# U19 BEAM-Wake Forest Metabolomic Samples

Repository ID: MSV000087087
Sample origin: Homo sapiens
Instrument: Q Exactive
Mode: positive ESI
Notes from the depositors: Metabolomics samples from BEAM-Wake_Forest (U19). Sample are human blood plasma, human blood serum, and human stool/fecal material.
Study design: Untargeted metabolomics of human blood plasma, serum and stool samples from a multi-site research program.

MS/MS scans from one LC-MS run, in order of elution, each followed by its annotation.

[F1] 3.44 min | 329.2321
71.049 ... 40 C4H7O+, 81.070 ... 33 C6H9+, 85.065 ... 39 C5H9O+, 93.070 ... 31 C7H9+, 95.086 ... 44 C7H11+, 99.044 ... 39 C5H7O2+, 99.081 ... 32 C6H11O+, 107.086 ... 52 C8H11+, 109.101 ... 30 C8H13+, 123.081 ... 77 C8H11O+, 125.096 ... 52 C8H13O+, 127.112 ... 100 C8H15O+, 133.102 ... 32 C10H13+ (C8H20O5 lost), 147.117 ... 30 C11H15+ (C7H18O5 lost), 149.096 ... 47 C10H13O+ (C8H20O4 lost), 155.107 ... 90 C9H15O2+ (C9H18O3 lost), 165.128 ... 44 C11H17O+ (C7H16O4 lost), 169.086 ... 58 C9H13O3+ (C9H20O2 lost), 189.128 ... 95, 193.159 ... 48 C13H21O+ (C5H12O4 lost), 195.102 ... 40, 209.117 ... 43, 211.170 ... 66 C13H23O2+ (C5H10O3 lost), 257.190 ... 38 C18H25O+ (H8O4 lost), 275.201 ... 73 C18H27O2+ (3 H2O lost), 277.180 ... 36 C17H25O3+ (CH8O2 lost), 293.211 ... 29 C18H29O3+ (2 H2O lost), 295.190 ... 64 C17H27O4+ (CH6O lost)
Interpretation: Ion C18H33O5+, likely [M+H]+ of C18H32O5; structure open.

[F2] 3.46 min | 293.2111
71.049 ... 43 C4H7O+, 81.070 ... 31 C6H9+, 85.065 ... 36 C5H9O+, 93.070 ... 42 C7H9+, 95.086 ... 43 C7H11+ (C11H18O3 lost), 99.044 ... 45 C5H7O2+ (C13H22O lost), 99.080 ... 34 C6H11O+ (C12H18O2 lost), 105.070 ... 59 C8H9+ (C10H20O3 lost), 107.086 ... 100 C8H11+ (C10H18O3 lost), 109.101 ... 32 C8H13+ (C10H16O3 lost), 119.086 ... 43 C9H11+ (C9H18O3 lost), 121.101 ... 30 C9H13+ (C9H16O3 lost), 123.081 ... 75 C8H11O+ (C10H18O2 lost), 125.096 ... 70 C8H13O+ (C10H16O2 lost), 127.112 ... 83 C8H15O+ (C10H14O2 lost), 133.101 ... 47 C10H13+ (C8H16O3 lost), 135.117 ... 33 C10H15+ (C8H14O3 lost), 147.117 ... 36 C11H15+ (C7H14O3 lost), 149.096 ... 35 C10H13O+ (C8H16O2 lost), 151.112 ... 38 C10H15O+ (C8H14O2 lost), 155.107 ... 53 C9H15O2+ (C9H14O lost), 168.102 ... 38, 175.148 ... 49 C13H19+ (C5H10O3 lost), 189.128 ... 36 C13H17O+ (C5H12O2 lost), 193.159 ... 71 C13H21O+ (C5H8O2 lost), 211.170 ... 30 C13H23O2+ (C5H6O lost), 275.201 ... 39 C18H27O2+ (H2O lost), 293.210 ... 42 C18H29O3+ precursor
Interpretation: The ion is C18H29O3+.

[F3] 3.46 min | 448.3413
55.055 ... 21 C4H7+, 81.070 ... 11 C6H9+, 83.049 ... 17 C5H7O+, 83.086 ... 14 C6H11+, 93.070 ... 12 C7H9+, 95.049 ... 11 C6H7O+, 105.070 ... 10 C8H9+, 107.086 ... 19 C8H11+, 109.065 ... 11 C7H9O+, 123.081 ... 17 C8H11O+, 125.096 ... 21 C8H13O+, 126.092 ... 14 C7H12NO+, 135.081 ... 11 C9H11O+, 144.081 ... 23 C10H10N+, 145.102 ... 10 C11H13+, 153.091 ... 10 C9H13O2+, 161.133 ... 12 C12H17+, 180.103 ... 10 C10H14NO2+, 193.123 ... 21 C12H17O2+, 227.128 ... 21 C12H19O4+, 245.138 ... 18, 273.222 ... 32 C19H29O+ (C8H17NO3 lost), 323.175 ... 54, 324.148 ... 18, 324.179 ... 15, 430.332 ... 100 C27H44NO3+ (H2O lost), 431.336 ... 22, 448.343 ... 29 C27H46NO4+ precursor
Interpretation: The ion is C27H46NO4+.

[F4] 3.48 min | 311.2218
71.049 ... 31 C4H7O+, 85.065 ... 26 C5H9O+, 93.070 ... 22 C7H9+, 95.086 ... 17 C7H11+, 99.044 ... 28 C5H7O2+, 99.080 ... 28 C6H11O+, 105.070 ... 45 C8H9+, 107.086 ... 77 C8H11+, 109.101 ... 39 C8H13+, 119.086 ... 22 C9H11+ (C9H20O4 lost), 123.081 ... 33 C8H11O+ (C10H20O3 lost), 125.096 ... 73 C8H13O+ (C10H18O3 lost), 127.076 ... 17 C7H11O2+ (C11H20O2 lost), 127.112 ... 71 C8H15O+ (C10H16O3 lost), 133.101 ... 28 C10H13+ (C8H18O4 lost), 135.117 ... 19 C10H15+ (C8H16O4 lost), 147.117 ... 19 C11H15+ (C7H16O4 lost), 149.096 ... 18 C10H13O+ (C8H18O3 lost), 151.112 ... 22 C10H15O+ (C8H16O3 lost), 155.107 ... 53 C9H15O2+ (C9H16O2 lost), 165.128 ... 23 C11H17O+ (C7H14O3 lost), 169.122 ... 18 C10H17O2+ (C8H14O2 lost), 175.148 ... 60 C13H19+ (C5H12O4 lost), 189.128 ... 35, 193.159 ... 100 C13H21O+ (C5H10O3 lost), 211.170 ... 81 C13H23O2+ (C5H8O2 lost), 275.201 ... 32 C18H27O2+ (2 H2O lost), 293.211 ... 32 C18H29O3+ (H2O lost)
Interpretation: The ion is C18H31O4+.

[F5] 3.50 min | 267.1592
81.070 ... 20 C6H9+ (C9H14O4 lost), 93.070 ... 19 C7H9+ (C8H14O4 lost), 95.086 ... 22 C7H11+ (C8H12O4 lost), 97.065 ... 11 C6H9O+ (C9H14O3 lost), 99.044 ... 15 C5H7O2+ (C10H16O2 lost), 101.060 ... 13 C5H9O2+ (C10H14O2 lost), 105.070 ... 11 C8H9+ (C7H14O4 lost), 107.086 ... 17 C8H11+ (C7H12O4 lost), 109.065 ... 11 C7H9O+ (C8H14O3 lost), 109.101 ... 10 C8H13+ (C7H10O4 lost), 111.081 ... 15 C7H11O+ (C8H12O3 lost), 119.086 ... 17 C9H11+ (C6H12O4 lost), 121.101 ... 16 C9H13+ (C6H10O4 lost), 123.081 ... 24 C8H11O+ (C7H12O3 lost), 125.060 ... 22 C7H9O2+ (C8H14O2 lost), 135.081 ... 10 C9H11O+ (C6H12O3 lost), 137.096 ... 18 C9H13O+ (C6H10O3 lost), 145.102 ... 12 C11H13+ (C4H10O4 lost), 163.112 ... 12 C11H15O+ (C4H8O3 lost), 165.091 ... 47 C10H13O2+ (C5H10O2 lost), 171.117 ... 10 C13H15+ (C2H8O4 lost), 183.102 ... 100 C10H15O3+ (C5H8O lost), 184.105 ... 14, 189.128 ... 14 C13H17O+ (C2H6O3 lost), 191.107 ... 20 C12H15O2+ (C3H8O2 lost), 209.118 ... 14 C12H17O3+ (C3H6O lost), 249.149 ... 17 C15H21O3+ (H2O lost), 267.158 ... 20 C15H23O4+ precursor
Interpretation: The ion is C15H23O4+.
